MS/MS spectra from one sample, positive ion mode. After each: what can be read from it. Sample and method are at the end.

spec = Spectrum(spectrumId=1, pepmass=813.6833, z="1+", mz_array=[184.075,753.634,754.656,628.675,795.831,629.677,672.737,796.711,630.640], intensity_array=[100,72,57,29,16,11,9,8,8], label=["C12H10NO+","","","C44H86N+","","","","",""])
Interpretation: [M+H]+ of SM 42:2;O2, C47H93N2O6P (rule-based lipid annotation). Elutes at 23.4 min.

spec = Spectrum(spectrumId=2, pepmass=591.5340, z="1+", mz_array=[591.536,95.085,109.101,97.101,121.101,135.117,123.117,149.133,111.117,265.253], intensity_array=[100,42,29,21,20,20,16,10,10,9], label=["C38H71O4+ precursor","C7H11+","C8H13+","C7H13+","C9H13+","C10H15+","C9H15+","C11H17+","C8H15+","C18H33O+"])
Interpretation: Ion formula C38H71O4+; adduct and structure open. Estimated probability 1.00. Elutes at 24.2 min.

spec = Spectrum(spectrumId=3, pepmass=850.6286, z="1+", mz_array=[184.074,423.384,709.614,666.617,349.347,203.180,667.621,95.085,119.086,109.101], intensity_array=[100,74,68,19,17,15,15,14,11,9], label=["C5H15NO4P+","C27H51O3+","C47H81O4+","C45H80NO2+","C24H45O+","C15H23+","","C7H11+","C9H11+","C8H13+"])
Interpretation: Ion formula C49H89NO8P+; adduct and structure open. Class: Glycerophospholipids. Estimated probability 0.99. Elutes at 23.8 min.

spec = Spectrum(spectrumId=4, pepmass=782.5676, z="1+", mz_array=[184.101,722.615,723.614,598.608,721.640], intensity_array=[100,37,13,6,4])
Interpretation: Ion formula C44H81NO8P+; adduct and structure open. Class: Glycerophospholipids. Estimated probability 0.91. Elutes at 19.5 min.

spec = Spectrum(spectrumId=5, pepmass=589.5189, z="1+", mz_array=[589.520,95.085,121.101,135.117,109.101,97.101,123.117,149.133,339.290,107.085], intensity_array=[100,45,40,35,31,21,17,16,16,11], label=["C38H69O4+ precursor","C7H11+","C9H13+","C10H15+","C8H13+","C7H13+","C9H15+","C11H17+","C21H39O3+","C8H11+"])
Interpretation: Ion formula C38H69O4+; adduct and structure open. Class: Glycerolipids. Estimated probability 0.99. Elutes at 23.4 min.

spec = Spectrum(spectrumId=6, pepmass=339.2887, z="1+", mz_array=[339.290,95.085,121.101,135.117,97.101,109.101,265.253,149.133,247.242,111.117], intensity_array=[100,13,11,11,10,9,8,7,6,4], label=["C21H39O3+ precursor","C7H11+","C9H13+","C10H15+","C7H13+","C8H13+","C18H33O+ loss of C3H6O2","C11H17+","C18H31+ loss of C3H8O3","C8H15+"])
Interpretation: Ion formula C21H39O3+; adduct and structure open. Estimated probability 1.00. Elutes at 23.6 min.

spec = Spectrum(spectrumId=7, pepmass=605.5500, z="1+", mz_array=[605.551,95.085,109.101,97.101,123.117,135.117,265.253,121.101,111.117,149.133], intensity_array=[100,36,28,19,14,13,13,13,11,8], label=["C39H73O4+ precursor","C7H11+","C8H13+","C7H13+","C9H15+","C10H15+","C18H33O+","C9H13+","C8H15+","C11H17+"])
Interpretation: Ion formula C39H73O4+; adduct and structure open. Class: Glycerolipids. Estimated probability 0.96. Elutes at 24.5 min.

spec = Spectrum(spectrumId=8, pepmass=772.5838, z="1+", mz_array=[631.567,95.085,184.074,109.101,97.101,121.101,291.269,135.117,123.117], intensity_array=[100,11,11,8,6,5,5,5,5], label=["C41H75O4+","C7H11+","C5H15NO4P+","C8H13+","C7H13+","C9H13+","C20H35O+","C10H15+","C9H15+"])
Interpretation: Ion formula C43H83NO8P+; adduct and structure open. Estimated probability 1.00. Elutes at 22.8 min.

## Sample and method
Sample origin: Homo sapiens
Mass spectrometer: LTQ Orbitrap Velos
Strain: Huh7 cell line
Dose: 30 uM
Material: cultured cells (lipid extract)
Method: positive ion mode lipidomics, LC-MS/MS
Time: 72 h
Data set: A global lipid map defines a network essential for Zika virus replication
Tags: lipidomics, Zika virus
